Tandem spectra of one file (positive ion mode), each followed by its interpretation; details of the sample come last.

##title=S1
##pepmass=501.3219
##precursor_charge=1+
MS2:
55.055 : 28
95.086 : 31 <C7H11+>
107.086 : 29 <C8H11+>
109.102 : 42 <C8H13+>
119.086 : 34 <C9H11+>
121.102 : 23 <C9H13+>
133.102 : 23 <C10H13+>
135.117 : 34 <C10H15+>
145.102 : 31 <C11H13+>
147.117 : 28 <C11H15+>
149.097 : 100
157.102 : 18 <C12H13+>
159.117 : 43 <C12H15+>
161.133 : 28 <C12H17+>
173.133 : 33 <C13H17+>
175.149 : 82 <C13H19+>
185.133 : 50 <C14H17+>
187.149 : 40 <C14H19+>
199.149 : 36 <C15H19+>
201.165 : 18 <C15H21+>
217.159 : 25 <C15H21O+>
221.154 : 22 <C14H21O2+>
231.138 : 20
233.154 : 33
419.295 : 21 <C29H39O2+ loss of CH6O4>
437.306 : 33 <C29H41O3+ loss of CH2O2 + H2O>
455.316 : 43
483.311 : 25 <C30H43O5+ loss of H2O>
//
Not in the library, but it fragments like ilexgeninA (CC1CCC2(C(=O)O)CCC3(C)C(=CCC4C5(C)CCC(O)C(C)(C(=O)O)C5CCC43C)C2C1(C)O) offset by -2.0157 = -H2. 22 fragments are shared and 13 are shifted. Likely C30H44O6, observed as [M+H]+. Treat the relationship as a lead only. Elutes at 4.6 min.

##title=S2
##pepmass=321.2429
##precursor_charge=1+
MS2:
67.055 : 31 <C5H7+>
69.070 : 35 <C5H9+>
71.050 : 43 <C4H7O+>
81.070 : 73 <C6H9+>
83.086 : 27 <C6H11+>
93.070 : 46 <C7H9+>
95.049 : 97 <C6H7O+>
95.086 : 69 <C7H11+>
107.086 : 100 <C8H11+>
109.065 : 36 <C7H9O+>
109.102 : 93 <C8H13+>
119.086 : 53 <C9H11+>
121.102 : 47 <C9H13+>
123.117 : 32 <C9H15+ loss of C11H18O3>
133.102 : 50 <C10H13+ loss of C10H20O3>
135.117 : 86 <C10H15+ loss of C10H18O3>
137.097 : 23 <C9H13O+ loss of C11H20O2>
145.102 : 33 <C11H13+ loss of C9H20O3>
147.118 : 30 <C11H15+ loss of C9H18O3>
151.112 : 22 <C10H15O+ loss of C10H18O2>
153.128 : 37 <C10H17O+ loss of C10H16O2>
161.133 : 26 <C12H17+ loss of C8H16O3>
163.112 : 24 <C11H15O+ loss of C9H18O2>
175.149 : 51 <C13H19+ loss of C7H14O3>
189.165 : 28 <C14H21+ loss of C6H12O3>
193.160 : 28 <C13H21O+ loss of C7H12O2>
199.149 : 31
303.233 : 86 <C20H31O2+ loss of H2O>
//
Ion C20H33O3+, likely [M+H]+ of C20H32O3; structure open. Elutes at 4.7 min.

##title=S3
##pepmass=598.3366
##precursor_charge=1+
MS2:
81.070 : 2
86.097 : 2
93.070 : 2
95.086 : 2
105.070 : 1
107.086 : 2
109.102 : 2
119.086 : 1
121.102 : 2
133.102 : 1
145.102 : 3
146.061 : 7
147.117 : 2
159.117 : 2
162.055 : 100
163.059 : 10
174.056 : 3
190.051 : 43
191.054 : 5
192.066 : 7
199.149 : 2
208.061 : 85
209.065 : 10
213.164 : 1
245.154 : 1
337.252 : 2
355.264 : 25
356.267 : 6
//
No annotation. Elutes at 4.8 min.

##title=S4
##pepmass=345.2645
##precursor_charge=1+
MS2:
60.081 : 14
67.055 : 36 <C5H7+>
69.070 : 29 <C5H9+>
79.055 : 16 <C6H7+>
81.070 : 54 <C6H9+>
83.086 : 15 <C6H11+>
85.029 : 100 <C4H5O2+>
93.070 : 28 <C7H9+>
95.086 : 55 <C7H11+>
97.101 : 22 <C7H13+>
105.070 : 11 <C8H9+>
107.086 : 26 <C8H11+>
109.102 : 32 <C8H13+>
119.086 : 14 <C9H11+>
121.102 : 42 <C9H13+>
123.081 : 17 <C8H11O+>
123.117 : 17 <C9H15+>
133.102 : 15 <C10H13+>
135.117 : 35 <C10H15+>
137.133 : 12 <C10H17+>
139.113 : 17 <C9H15O+>
147.117 : 17 <C11H15+ loss of C8H22O5>
149.133 : 16 <C11H17+ loss of C8H20O5>
277.217 : 40 <C18H29O2+ loss of CH8O3>
279.232 : 29 <C18H31O2+ loss of CH6O3>
293.248 : 11
295.227 : 26 <C18H31O3+ loss of CH6O2>
301.673 : 13
//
Ion C19H37O5+, likely [M+H]+ of C19H36O5; structure open. Likely class: Fatty Acyls. Elutes at 4.7 min.

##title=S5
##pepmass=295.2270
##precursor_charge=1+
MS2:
55.055 : 28 <C4H7+>
67.055 : 82 <C5H7+>
69.070 : 37 <C5H9+>
71.086 : 100 <C5H11+>
79.055 : 47 <C6H7+>
81.070 : 99 <C6H9+>
83.086 : 44 <C6H11+>
91.054 : 25 <C7H7+>
93.070 : 61 <C7H9+>
95.086 : 73 <C7H11+>
97.101 : 57 <C7H13+ loss of C11H18O3>
99.081 : 84 <C6H11O+ loss of C12H20O2>
105.070 : 29 <C8H9+ loss of C10H22O3>
107.086 : 55 <C8H11+ loss of C10H20O3>
109.102 : 52 <C8H13+ loss of C10H18O3>
119.086 : 31 <C9H11+ loss of C9H20O3>
121.102 : 41 <C9H13+ loss of C9H18O3>
125.097 : 43 <C8H13O+ loss of C10H18O2>
133.102 : 34 <C10H13+ loss of C8H18O3>
135.117 : 39 <C10H15+ loss of C8H16O3>
147.117 : 27 <C11H15+ loss of C7H16O3>
149.133 : 24 <C11H17+ loss of C7H14O3>
151.112 : 62 <C10H15O+ loss of C8H16O2>
161.133 : 38 <C12H17+ loss of C6H14O3>
163.112 : 32 <C11H15O+ loss of C7H16O2>
189.113 : 25
224.125 : 33
277.217 : 80 <C18H29O2+ loss of H2O>
//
The ion is C18H31O3+. Elutes at 4.7 min.

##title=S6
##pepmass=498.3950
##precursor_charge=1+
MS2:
81.070 : 49 <C6H9+>
93.070 : 29 <C7H9+>
95.086 : 100 <C7H11+>
105.070 : 36 <C8H9+>
107.086 : 50 <C8H11+>
109.102 : 62 <C8H13+>
119.086 : 45 <C9H11+>
121.102 : 46 <C9H13+>
133.102 : 45 <C10H13+>
135.118 : 44 <C10H15+>
145.102 : 45 <C11H13+>
147.117 : 43 <C11H15+>
149.133 : 46 <C11H17+>
159.117 : 47 <C12H15+>
161.133 : 54 <C12H17+>
173.133 : 35 <C13H17+>
175.149 : 64 <C13H19+>
177.164 : 34 <C13H21+>
187.149 : 32 <C14H19+>
189.165 : 44 <C14H21+>
193.160 : 32 <C13H21O+>
201.165 : 43 <C15H21+>
205.159 : 77 <C14H21O+>
207.175 : 31 <C14H23O+>
215.180 : 37 <C16H23+>
233.190 : 44 <C16H25O+>
421.347 : 35 <C30H45O+ loss of C2H7NO2>
439.358 : 40 <C30H47O2+ loss of C2H5NO>
//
The ion is C32H52NO3+. Elutes at 4.8 min.

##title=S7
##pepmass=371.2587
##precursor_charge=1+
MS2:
81.070 : 8 <C6H9+>
93.070 : 6 <C7H9+>
95.086 : 9 <C7H11+>
105.070 : 10 <C8H9+>
107.086 : 11 <C8H11+>
109.102 : 8 <C8H13+>
119.086 : 10 <C9H11+>
121.102 : 8 <C9H13+>
133.102 : 11 <C10H13+>
145.102 : 41 <C11H13+>
147.117 : 100 <C11H15+>
148.121 : 13
159.117 : 12 <C12H15+>
161.133 : 15 <C12H17+>
165.128 : 11 <C11H17O+>
197.133 : 9 <C15H17+ loss of C9H18O3>
199.149 : 16 <C15H19+ loss of C9H16O3>
211.149 : 11 <C16H19+ loss of C8H16O3>
213.165 : 15 <C16H21+ loss of C8H14O3>
268.264 : 7
307.243 : 17 <C23H31+ loss of CH2O2 + H2O>
325.253 : 91 <C23H33O+ loss of CH2O2>
326.257 : 25
335.238 : 11 <C24H31O+ loss of 2 H2O>
337.254 : 7
353.248 : 17 <C24H33O2+ loss of H2O>
355.264 : 20
371.259 : 29 <C24H35O3+ (precursor)>
//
The ion is C24H35O3+. Elutes at 4.8 min.

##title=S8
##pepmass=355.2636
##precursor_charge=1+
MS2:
67.055 : 6 <C5H7+>
81.070 : 13 <C6H9+>
93.070 : 7 <C7H9+>
95.086 : 12 <C7H11+>
105.070 : 5 <C8H9+>
107.086 : 10 <C8H11+>
109.102 : 11 <C8H13+>
119.086 : 6 <C9H11+>
121.102 : 9 <C9H13+>
133.102 : 7 <C10H13+>
135.117 : 7 <C10H15+>
145.102 : 75 <C11H13+>
146.105 : 9
147.117 : 12 <C11H15+>
149.133 : 30 <C11H17+>
159.117 : 10 <C12H15+ loss of C12H20O2>
161.133 : 8 <C12H17+ loss of C12H18O2>
163.148 : 6 <C12H19+ loss of C12H16O2>
199.149 : 13 <C15H19+ loss of C9H16O2>
201.165 : 7 <C15H21+ loss of C9H14O2>
213.164 : 10 <C16H21+ loss of C8H14O2>
215.180 : 8 <C16H23+ loss of C8H12O2>
227.180 : 6 <C17H23+ loss of C7H12O2>
245.154 : 8 <C16H21O2+ loss of C8H14>
309.258 : 100 <C23H33+ loss of CH2O2>
310.262 : 29
337.253 : 13 <C24H33O+ loss of H2O>
355.264 : 71 <C24H35O2+ (precursor)>
//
The ion is C24H35O2+. Likely class: Steroids and steroid derivatives. Elutes at 4.7 min.

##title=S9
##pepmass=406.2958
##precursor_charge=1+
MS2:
107.086 : 2
119.086 : 2
133.102 : 2
145.102 : 10 <C11H13+>
147.117 : 30 <C11H15+>
148.121 : 3
159.117 : 3
161.133 : 4 <C12H17+>
165.128 : 5 <C11H17O+>
197.133 : 2
199.149 : 4
211.149 : 3
213.164 : 5 <C16H21+ loss of C8H19NO4>
229.159 : 2
231.175 : 2
243.138 : 2
307.242 : 8 <C23H31+ loss of CH9NO4>
325.253 : 67 <C23H33O+ loss of CH7NO3>
326.256 : 18
335.237 : 8 <C24H31O+ loss of H9NO3>
336.241 : 2
353.248 : 20 <C24H33O2+ loss of 2 H2O + NH3>
354.251 : 6
371.259 : 100 <C24H35O3+ loss of H2O + NH3>
372.262 : 28
373.265 : 2
389.269 : 17 <C24H37O4+ loss of NH3>
390.273 : 5
//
The ion is C24H40NO4+. Likely class: Steroids and steroid derivatives. Elutes at 4.8 min.

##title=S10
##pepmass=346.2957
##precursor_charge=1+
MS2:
67.055 : 58 <C5H7+>
69.070 : 22 <C5H9+>
81.070 : 100 <C6H9+>
83.086 : 16 <C6H11+>
85.101 : 25 <C6H13+>
93.070 : 28 <C7H9+>
95.086 : 85 <C7H11+>
97.101 : 20 <C7H13+>
107.086 : 27 <C8H11+>
109.102 : 56 <C8H13+>
113.096 : 30 <C7H13O+>
119.086 : 19 <C9H11+>
121.102 : 33 <C9H13+>
123.117 : 34 <C9H15+>
133.102 : 21 <C10H13+>
135.117 : 29 <C10H15+>
137.133 : 22 <C10H17+>
139.112 : 17 <C9H15O+>
147.117 : 20
149.133 : 26 <C11H17+ loss of C8H23NO4>
159.117 : 16 <C12H15+ loss of C7H25NO4>
173.118 : 17
173.133 : 16 <C13H17+ loss of C6H23NO4>
243.211 : 21 <C18H27+ loss of CH13NO4>
261.222 : 29 <C18H29O+ loss of CH11NO3>
278.220 : 18
279.232 : 91 <C18H31O2+ loss of CH9NO2>
293.248 : 29 <C19H33O2+ loss of 2 H2O + NH3>
//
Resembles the [M+NH4]+ spectrum of Protolichesterinic acid (C=C1C(=O)OC(CCCCCCCCCCCCC)C1C(=O)O, m/z 342.2639); the precursor differs by +H4. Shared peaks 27, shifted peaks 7. That gives C19H36O4 ([M+NH4]+). The link is tentative. Elutes at 4.6 min.

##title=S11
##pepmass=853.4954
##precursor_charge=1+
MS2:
53.039 : 3
69.034 : 8 <C4H5O+>
81.034 : 22 <C5H5O+>
85.029 : 9 <C4H5O2+>
95.086 : 7 <C7H11+>
97.029 : 24 <C5H5O2+>
99.044 : 8 <C5H7O2+>
103.039 : 5 <C4H7O3+>
107.086 : 3
109.029 : 100 <C6H5O2+>
109.102 : 5 <C8H13+>
110.032 : 5
115.039 : 4
121.102 : 4
127.039 : 94 <C6H7O3+>
128.043 : 5
133.102 : 3
135.117 : 4 <C10H15+>
149.133 : 4
169.050 : 17 <C8H9O4+>
175.149 : 3
187.061 : 52 <C8H11O5+>
188.064 : 4
189.165 : 3
223.060 : 3
229.071 : 14 <C10H13O6+>
247.082 : 24 <C10H15O7+>
439.358 : 4
//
The ion is C45H73O15+. Elutes at 4.7 min.

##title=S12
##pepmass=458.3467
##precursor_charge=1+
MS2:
60.081 : 18 <C3H10N+>
67.055 : 5 <C5H7+>
69.070 : 7 <C5H9+>
81.070 : 15 <C6H9+>
83.086 : 6 <C6H11+>
85.029 : 100 <C4H5O2+>
93.070 : 7 <C7H9+>
95.086 : 24 <C7H11+>
107.086 : 10 <C8H11+>
109.102 : 19 <C8H13+>
111.081 : 8 <C7H11O+>
119.086 : 6 <C9H11+>
121.102 : 13 <C9H13+>
123.117 : 9 <C9H15+>
133.102 : 9 <C10H13+>
135.117 : 14 <C10H15+>
139.112 : 5 <C9H15O+>
144.103 : 5 <C7H14NO2+>
147.117 : 6 <C11H15+>
149.097 : 8 <C10H13O+>
149.133 : 8 <C11H17+>
151.076 : 5 <C9H11O2+>
159.117 : 7 <C12H15+>
161.133 : 7 <C12H17+>
163.148 : 7 <C12H19+>
177.164 : 5 <C13H21+>
315.254 : 18 <C18H35O4+ loss of C7H13NO2>
458.349 : 67 <C25H48NO6+ (precursor)>
//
Fragments are those of a acylcarnitine. Mass fits CAR 18:1;O2, C25H47NO6, as [M+H]+. The places of the oxygens and of any double bond are not determined. Elutes at 4.8 min.

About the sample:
Source: Mus musculus
Instrument: Q-Exactive
Preparation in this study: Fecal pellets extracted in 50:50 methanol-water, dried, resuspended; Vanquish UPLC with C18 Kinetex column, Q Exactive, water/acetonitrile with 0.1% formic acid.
Run details: material: feces
Title: assorted dataset
